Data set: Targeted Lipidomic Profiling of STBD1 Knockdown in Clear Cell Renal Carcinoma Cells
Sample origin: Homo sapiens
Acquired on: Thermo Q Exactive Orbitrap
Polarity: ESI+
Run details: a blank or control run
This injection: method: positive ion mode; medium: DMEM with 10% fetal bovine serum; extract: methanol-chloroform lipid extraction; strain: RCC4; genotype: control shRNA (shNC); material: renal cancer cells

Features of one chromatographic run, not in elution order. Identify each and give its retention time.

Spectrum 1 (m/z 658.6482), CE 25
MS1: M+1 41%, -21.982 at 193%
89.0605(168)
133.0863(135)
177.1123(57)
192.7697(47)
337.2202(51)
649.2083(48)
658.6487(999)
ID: Ion C42H85NNaO2+, likely [M+Na]+ of C42H85NO2; structure open. This ion alone may not settle the call. RT = 14.86 min

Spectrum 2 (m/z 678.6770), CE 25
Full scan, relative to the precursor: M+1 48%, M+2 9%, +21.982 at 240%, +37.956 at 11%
115.0338(54)
115.8867(50)
252.2675(136)
264.2688(999)
282.2789(122)
292.3008(353) (C20H38N+)
310.3110(80) (C20H40NO+)
388.6952(64)
660.6649(104)
ID: Cer 44:1;O2, C44H87NO3, [M+H]+; ceramide by its class-specific fragments. RT = 14.89 min

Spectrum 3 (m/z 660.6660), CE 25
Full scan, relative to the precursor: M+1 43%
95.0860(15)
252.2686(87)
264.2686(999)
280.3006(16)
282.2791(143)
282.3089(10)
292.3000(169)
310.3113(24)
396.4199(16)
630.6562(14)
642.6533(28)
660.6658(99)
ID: Cer 18:1;O2/26:0, C44H87NO3, [M+H-H2O]+; ceramide by its class-specific fragments. Double-bond positions are not determined. RT = 14.91 min

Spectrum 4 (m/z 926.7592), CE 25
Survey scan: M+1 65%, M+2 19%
86.0970(49) (C5H12N+)
157.1104(19)
184.0735(999) (C5H15NO4P+)
198.1302(19)
344.8509(20)
355.0308(23)
434.1071(21)
499.2429(21)
525.9908(22)
607.9970(27)
926.7496(38)
ID: Level 3: PC 46:2 | C54H104NO8P | [M+H]+. RT = 14.76 min

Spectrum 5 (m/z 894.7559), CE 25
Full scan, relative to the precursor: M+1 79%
81.0706(276) (C6H9+)
83.0864(110) (C6H11+)
93.0705(102) (C7H9+)
95.0860(264) (C7H11+)
97.1015(122) (C7H13+)
109.1018(186) (C8H13+)
111.1172(97) (C8H15+)
121.1016(156) (C9H13+)
123.1169(96) (C9H15+)
135.1174(114) (C10H15+)
211.2056(102)
311.2379(96) (C22H31O+)
549.4890(999) (C35H65O4+)
595.4689(114)
ID: Ion C57H100NO6+, likely [M+NH4]+ of C57H96O6; structure open. RT = 15.67 min

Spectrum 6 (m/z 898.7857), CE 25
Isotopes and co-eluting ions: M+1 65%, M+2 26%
81.0706(356) (C6H9+)
83.0862(161) (C6H11+)
93.0706(112) (C7H9+)
95.0862(334) (C7H11+)
97.1016(143) (C7H13+)
109.1018(234) (C8H13+)
121.1013(185) (C9H13+)
135.1171(162) (C10H15+)
263.2377(109) (C18H31O+)
265.2526(161)
575.5057(143) (C37H67O4+)
599.5045(999) (C39H67O4+)
601.5198(745)
603.5369(267) (C39H71O4+)
ID: triacylglycerol; TG 54:5; C57H100O6; [M+NH4]+. RT = 16.05 min

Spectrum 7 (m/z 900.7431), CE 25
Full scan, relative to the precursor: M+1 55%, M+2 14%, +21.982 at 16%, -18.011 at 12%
86.0971(38)
124.9998(21)
184.0735(999) (C5H15NO4P+)
900.7348(43)
ID: Ion C52H103NO8P+, likely [M+H]+ of C52H102NO8P; structure open. Class: Glycerophospholipids. RT = 14.86 min

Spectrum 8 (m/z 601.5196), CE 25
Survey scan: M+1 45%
81.0706(491) (C6H9+)
83.0863(259) (C6H11+)
93.0705(165) (C7H9+)
95.0861(543) (C7H11+)
97.1017(168) (C7H13+)
107.0858(112) (C8H11+)
109.1017(314) (C8H13+)
111.1172(134) (C8H15+)
121.1010(148) (C9H13+)
123.1170(161) (C9H15+)
135.1171(147) (C10H15+)
263.2373(106)
265.2528(135)
601.5201(999) (precursor)
ID: Ion C39H69O4+, likely [M+H-H2O]+ of C39H70O5; structure open. Class: Glycerolipids. RT = 15.89 min

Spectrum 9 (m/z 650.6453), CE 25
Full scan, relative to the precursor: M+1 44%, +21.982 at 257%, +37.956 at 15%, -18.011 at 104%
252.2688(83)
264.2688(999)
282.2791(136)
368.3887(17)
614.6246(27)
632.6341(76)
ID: Head-group and chain ions give ceramide: Cer 18:1;O2/24:0, C42H83NO3, [M+H]+. RT = 14.11 min

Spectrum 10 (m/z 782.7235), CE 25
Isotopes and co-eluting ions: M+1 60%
81.0705(165) (C6H9+)
83.0861(152) (C6H11+)
85.1020(104) (C6H13+)
95.0861(314) (C7H11+)
97.1018(99) (C7H13+)
109.1015(159) (C8H13+)
123.1173(114) (C9H15+)
211.2065(101) (C14H27O+)
225.2206(86)
495.4438(205) (C31H59O4+)
509.4570(798)
523.4722(999)
537.4882(880)
565.5202(97) (C36H69O4+)
ID: triacylglycerol; TG 45:0; C48H92O6; [M+NH4]+. RT = 16.11 min

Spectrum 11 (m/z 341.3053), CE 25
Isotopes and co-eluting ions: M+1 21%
95.0860(999) (C7H11+)
109.1011(435) (C8H13+)
127.1124(399) (C8H15O+)
159.1176(433) (C12H15+)
216.2664(349)
304.8703(374)
341.3022(542)
ID: Ion formula C21H41O3+; adduct and structure open. RT = 14.79 min

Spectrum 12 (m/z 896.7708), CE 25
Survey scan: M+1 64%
81.0706(190) (C6H9+)
83.0862(136) (C6H11+)
85.1019(157) (C6H13+)
91.0550(65) (C7H7+)
95.0861(270) (C7H11+)
97.1019(118) (C7H13+)
109.1017(179) (C8H13+)
123.1171(85) (C9H15+)
133.1012(67) (C10H13+)
239.2363(138)
311.2361(104)
313.2745(116) (C19H37O3+)
551.5043(999)
623.5047(343) (C41H67O4+)
ID: triacylglycerol; TG 54:6; C57H98O6; [M+NH4]+. RT = 16.08 min

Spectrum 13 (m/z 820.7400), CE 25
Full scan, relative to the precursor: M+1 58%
81.0706(143) (C6H9+)
83.0864(131) (C6H11+)
95.0861(244) (C7H11+)
97.1018(112) (C7H13+)
109.1016(132) (C8H13+)
121.1015(96) (C9H13+)
123.1173(113) (C9H15+)
237.2217(87) (C16H29O+)
265.2522(90)
521.4570(999)
547.4751(126) (C35H63O4+)
549.4883(798)
575.5038(530)
603.5342(165)
ID: Lipid: TG 48:2 (C51H94O6, [M+NH4]+). Sum composition; the individual chains are not resolved. RT = 15.90 min

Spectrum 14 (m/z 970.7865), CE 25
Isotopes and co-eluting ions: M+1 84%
81.0705(537) (C6H9+)
91.0547(237) (C7H7+)
93.0705(252) (C7H9+)
95.0860(493) (C7H11+)
109.1017(248) (C8H13+)
117.0703(297) (C9H9+)
119.0861(318) (C9H11+)
121.1025(277) (C9H13+)
143.0858(271) (C11H11+)
276.8642(216)
339.2891(438)
625.5210(999) (C41H69O4+)
649.5172(434)
866.9902(275)
ID: Ion C63H104NO6+, likely [M+NH4]+ of C63H100O6; structure open. Class: Glycerolipids. RT = 15.63 min

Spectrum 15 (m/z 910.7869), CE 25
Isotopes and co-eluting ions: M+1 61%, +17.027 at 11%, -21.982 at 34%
81.0705(610) (C6H9+)
83.0860(521) (C6H11+)
93.0705(342) (C7H9+)
95.0863(999) (C7H11+)
109.1019(389) (C8H13+)
121.1013(421) (C9H13+)
131.0856(304) (C10H11+)
135.1168(384) (C10H15+)
201.1649(335) (C15H21+)
563.5046(863) (C36H67O4+)
589.5193(510)
611.5067(315) (C40H67O4+)
625.5188(419)
637.5159(402)
ID: [M+NH4]+ of TG 55:6, C58H100O6 (rule-based lipid annotation). RT = 16.06 min

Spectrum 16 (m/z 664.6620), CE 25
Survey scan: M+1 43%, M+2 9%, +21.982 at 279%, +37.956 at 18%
231.2019(87)
264.2688(999)
278.2845(350)
282.2788(126)
439.2012(207)
440.2061(193)
495.1100(101)
495.2688(377)
496.2697(904)
551.3271(185)
552.3328(636)
608.3892(407)
630.1012(91)
646.6525(213) (C43H84NO2+ loss of H2O)
ID: [M+H]+ of Cer 43:1;O2, C43H85NO3 (rule-based lipid annotation). RT = 14.51 min

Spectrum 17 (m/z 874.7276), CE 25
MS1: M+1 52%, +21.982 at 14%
86.0976(27)
124.9995(17)
184.0735(999) (C5H15NO4P+)
230.9067(14)
236.9959(13)
330.8781(13)
403.3356(14)
793.1189(17)
874.7231(33) (precursor)
ID: Fragments are those of a phosphatidylcholine. Mass fits PC 42:0, C50H100NO8P, as [M+H]+. RT = 14.86 min

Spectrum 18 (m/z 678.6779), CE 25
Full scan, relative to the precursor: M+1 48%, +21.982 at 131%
81.0707(34)
97.1017(45) (C7H13+)
231.0325(31)
266.2843(152)
284.2950(256)
302.3056(56)
642.6463(33)
660.6665(999) (C44H86NO2+ loss of H2O)
ID: Ion C44H88NO3+, likely [M+H]+ of C44H87NO3; structure open. Class: Sphingolipids. RT = 14.29 min

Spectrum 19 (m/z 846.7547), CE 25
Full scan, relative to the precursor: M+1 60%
81.0707(374) (C6H9+)
83.0863(225) (C6H11+)
95.0862(462) (C7H11+)
97.1018(179) (C7H13+)
109.1018(242) (C8H13+)
121.1016(195) (C9H13+)
123.1171(138) (C9H15+)
135.1172(178) (C10H15+)
265.2534(119) (C18H33O+)
547.4729(956)
549.4885(958)
573.4885(380)
575.5043(999)
601.5197(546)
ID: Level 3: TG 50:3 | C53H96O6 | [M+NH4]+. Sum composition; the individual chains are not resolved. RT = 15.99 min

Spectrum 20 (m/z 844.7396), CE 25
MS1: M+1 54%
81.0706(268) (C6H9+)
85.1020(155) (C6H13+)
93.0705(153) (C7H9+)
95.0861(340) (C7H11+)
109.1019(258) (C8H13+)
119.0860(149) (C9H11+)
131.0847(138)
211.2065(148) (C14H27O+)
287.2369(163)
313.2746(252) (C19H37O3+)
523.4747(999) (C33H63O4+)
545.4536(348)
571.4702(260)
577.5174(639)
ID: Tentative composition C53H98NO6+. RT = 15.87 min
